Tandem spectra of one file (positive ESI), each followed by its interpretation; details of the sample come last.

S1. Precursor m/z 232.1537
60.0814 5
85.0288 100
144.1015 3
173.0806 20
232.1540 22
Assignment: CAR 4:0, C11H22NO4, [M]+ (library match). RT = 212 s CE 35.
Annotated peaks: 232.1540 = C11H22NO4+ precursor; 173.0806 = C8H13O4+ (loss of C3H9N); 144.1015 = C7H14NO2+ (loss of C4H8O2); 85.0288 = C4H5O2+ (loss of C7H17NO2); 60.0814 = C3H10N+ (loss of C8H12O4)

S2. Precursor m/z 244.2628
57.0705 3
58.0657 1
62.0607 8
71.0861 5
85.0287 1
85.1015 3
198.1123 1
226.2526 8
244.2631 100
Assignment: C15H34NO+; most likely C15H33NO as [M+H]+. No structure assigned. RT = 203 s CE 35.
Possible structures for C15H33NO [M+H]+ (probability): 2-(tridecan-2-ylamino)ethanol, CCCCCCCCCCCC(C)NCCO: 15%; other: 85%
Annotated peaks: 244.2631 = C15H34NO+ precursor; 226.2526 = C15H32N+ (loss of H2O); 85.1015 = C6H13+ (loss of C9H21NO); 71.0861 = C5H11+ (loss of C10H23NO); 62.0607 = C2H8NO+ (loss of C13H26); 58.0657 = C3H8N+ (loss of C12H26O); 57.0705 = C4H9+ (loss of C11H25NO)

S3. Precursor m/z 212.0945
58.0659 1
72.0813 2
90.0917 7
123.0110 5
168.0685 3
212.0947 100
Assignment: Ion formula C7H18NO4S+; adduct and structure open. RT = 202 s CE 35.
Annotated peaks: 212.0947 = C7H18NO4S+ precursor; 168.0685 = C5H14NO3S+ (loss of C2H4O); 123.0110 = C3H7O3S+ (loss of C4H11NO); 90.0917 = C4H12NO+ (loss of C3H6O3S); 72.0813 = C4H10N+ (loss of C3H8O4S); 58.0659 = C3H8N+ (loss of C4H10O4S)

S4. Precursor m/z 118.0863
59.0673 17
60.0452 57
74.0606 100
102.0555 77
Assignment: Ion formula C5H12NO2+; adduct and structure open. RT = 184 s CE 35.
Annotated peaks: 102.0555 = C4H8NO2+ (loss of CH4); 74.0606 = C3H8NO+ (loss of C2H4O); 60.0452 = C2H6NO+ (loss of C3H6O)

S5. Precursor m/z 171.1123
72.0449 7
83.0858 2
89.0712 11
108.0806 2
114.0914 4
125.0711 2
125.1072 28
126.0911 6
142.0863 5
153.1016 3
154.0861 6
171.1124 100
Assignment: Ion formula C8H15N2O2+; adduct and structure open. RT = 219 s CE 35.
Possible structures for C8H14N2O2 [M+H]+ (probability): 1,5-diazecane-2,6-dione, O=C1CCCCNC(=O)CCN1: 10%; other: 90%
Annotated peaks: 171.1124 = C8H15N2O2+ precursor; 154.0861 = C8H12NO2+ (loss of NH3); 153.1016 = C8H13N2O+ (loss of H2O); 142.0863 = C7H12NO2+ (loss of CH3N); 126.0911 = C7H12NO+ (loss of CH3NO); 125.1072 = C7H13N2+ (loss of CH2O2); 125.0711 = C6H9N2O+ (loss of C2H6O); 114.0914 = C6H12NO+ (loss of C2H3NO); 108.0806 = C7H10N+ (loss of CH5NO2); 89.0712 = C3H9N2O+ (loss of C5H6O); 83.0858 = C6H11+ (loss of C2H4N2O2); 72.0449 = C3H6NO+ (loss of C5H9NO)

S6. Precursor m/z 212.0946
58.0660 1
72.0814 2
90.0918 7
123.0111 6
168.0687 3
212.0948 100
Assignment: Ion formula C7H18NO4S+; adduct and structure open. RT = 180 s CE 35.
Annotated peaks: 212.0948 = C7H18NO4S+ precursor; 168.0687 = C5H14NO3S+ (loss of C2H4O); 123.0111 = C3H7O3S+ (loss of C4H11NO); 90.0918 = C4H12NO+ (loss of C3H6O3S); 72.0814 = C4H10N+ (loss of C3H8O4S); 58.0660 = C3H8N+ (loss of C4H10O4S)

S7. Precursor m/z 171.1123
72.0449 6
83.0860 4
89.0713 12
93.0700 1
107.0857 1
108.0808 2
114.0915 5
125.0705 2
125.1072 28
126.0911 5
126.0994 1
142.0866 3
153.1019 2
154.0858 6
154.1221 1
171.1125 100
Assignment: Ion formula C8H15N2O2+; adduct and structure open. RT = 190 s CE 35.
Possible structures for C8H14N2O2 [M+H]+ (probability): 1,5-diazecane-2,6-dione, O=C1CCCCNC(=O)CCN1: 10%; other: 90%
Annotated peaks: 171.1125 = C8H15N2O2+ precursor; 154.0858 = C8H12NO2+ (loss of NH3); 153.1019 = C8H13N2O+ (loss of H2O); 142.0866 = C7H12NO2+ (loss of CH3N); 126.0911 = C7H12NO+ (loss of CH3NO); 125.1072 = C7H13N2+ (loss of CH2O2); 125.0705 = C6H9N2O+ (loss of C2H6O); 114.0915 = C6H12NO+ (loss of C2H3NO); 108.0808 = C7H10N+ (loss of CH5NO2); 89.0713 = C3H9N2O+ (loss of C5H6O); 83.0860 = C6H11+ (loss of C2H4N2O2); 72.0449 = C3H6NO+ (loss of C5H9NO)

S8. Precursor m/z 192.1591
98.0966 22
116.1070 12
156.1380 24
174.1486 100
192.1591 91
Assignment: Triisopropanolamine, C9H21NO3, [M+H]+, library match (level 2). SMILES CC(O)CN(CC(C)O)CC(C)O. RT = 186 s CE 35.
Annotated peaks: 192.1591 = C9H22NO3+ precursor; 174.1486 = C9H20NO2+ (loss of H2O); 156.1380 = C9H18NO+ (loss of 2 H2O); 116.1070 = C6H14NO+ (loss of C3H8O2); 98.0966 = C6H12N+ (loss of C3H10O3)

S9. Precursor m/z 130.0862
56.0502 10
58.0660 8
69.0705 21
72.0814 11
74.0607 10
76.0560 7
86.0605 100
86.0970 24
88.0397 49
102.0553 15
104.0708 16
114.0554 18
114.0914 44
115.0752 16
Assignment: Ion formula C6H12NO2+; adduct and structure open. RT = 177 s CE 35.
Annotated peaks: 114.0554 = C5H8NO2+ (loss of CH4); 104.0708 = C4H10NO2+ (loss of C2H2); 102.0553 = C4H8NO2+ (loss of C2H4); 88.0397 = C3H6NO2+ (loss of C3H6); 86.0970 = C5H12N+ (loss of CO2); 86.0605 = C4H8NO+ (loss of C2H4O); 74.0607 = C3H8NO+ (loss of C3H4O); 72.0814 = C4H10N+ (loss of C2H2O2); 69.0705 = C5H9+ (loss of CH3NO2); 58.0660 = C3H8N+ (loss of C3H4O2); 56.0502 = C3H6N+ (loss of C3H6O2)

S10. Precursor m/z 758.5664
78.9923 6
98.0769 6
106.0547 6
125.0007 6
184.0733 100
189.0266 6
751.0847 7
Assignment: [M+H]+ of PC 34:2, C42H80NO8P (rule-based lipid annotation). RT = 177 s CE 35.
Annotated peaks: 184.0733 = C5H15NO4P+; 125.0007 = C2H6O4P+

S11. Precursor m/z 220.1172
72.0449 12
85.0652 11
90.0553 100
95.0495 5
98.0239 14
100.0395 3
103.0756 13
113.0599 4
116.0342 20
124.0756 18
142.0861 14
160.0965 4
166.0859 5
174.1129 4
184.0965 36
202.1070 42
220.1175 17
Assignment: C9H17NO5, seen as [M+H]+. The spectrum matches pantothenic acid, CC(C)(CO)C(O)C(=O)NCCC(=O)O (MSI level 2). RT = 216 s CE 35.
Annotated peaks: 220.1175 = C9H18NO5+ precursor; 202.1070 = C9H16NO4+ (loss of H2O); 184.0965 = C9H14NO3+ (loss of 2 H2O); 174.1129 = C8H16NO3+ (loss of CH2O2); 166.0859 = C9H12NO2+ (loss of 3 H2O); 160.0965 = C7H14NO3+ (loss of C2H4O2); 142.0861 = C7H12NO2+ (loss of C2H6O3); 124.0756 = C7H10NO+ (loss of C2H8O4); 116.0342 = C4H6NO3+ (loss of C5H12O2); 113.0599 = C6H9O2+ (loss of C3H9NO3); 103.0756 = C5H11O2+ (loss of C4H7NO3); 100.0395 = C4H6NO2+ (loss of C5H12O3); 98.0239 = C4H4NO2+ (loss of C5H14O3); 95.0495 = C6H7O+ (loss of C3H11NO4); 90.0553 = C3H8NO2+ (loss of C6H10O3); 85.0652 = C5H9O+ (loss of C4H9NO4); 72.0449 = C3H6NO+ (loss of C6H12O4)

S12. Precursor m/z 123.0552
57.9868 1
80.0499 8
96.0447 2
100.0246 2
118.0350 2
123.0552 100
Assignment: C6H6N2O, seen as [M+H]+; assigned to Nicotinamide, NC(=O)c1cccnc1. Likely class: Pyridines and derivatives. RT = 193 s CE 35.
Possible structures for C6H6N2O [M+H]+ (probability): Nicotinamide, NC(=O)c1cccnc1: 90%; Isonicotinamide, NC(=O)c1ccncc1: 4%; other: 6%
Annotated peaks: 123.0552 = C6H7N2O+ precursor; 96.0447 = C5H6NO+ (loss of HCN); 80.0499 = C5H6N+ (loss of HNCO)

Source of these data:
Organism or sample type: Mus musculus
Acquired on: Thermo Q Exactive Orbitrap
Genotype: Akita diabetic dam
Health: diabetic pregnancy (hyperglycemic)
Time: embryonic day 10
Material: fetal heart
Treatment: 13C-glucose infusion of dam for 3 hours
Sample: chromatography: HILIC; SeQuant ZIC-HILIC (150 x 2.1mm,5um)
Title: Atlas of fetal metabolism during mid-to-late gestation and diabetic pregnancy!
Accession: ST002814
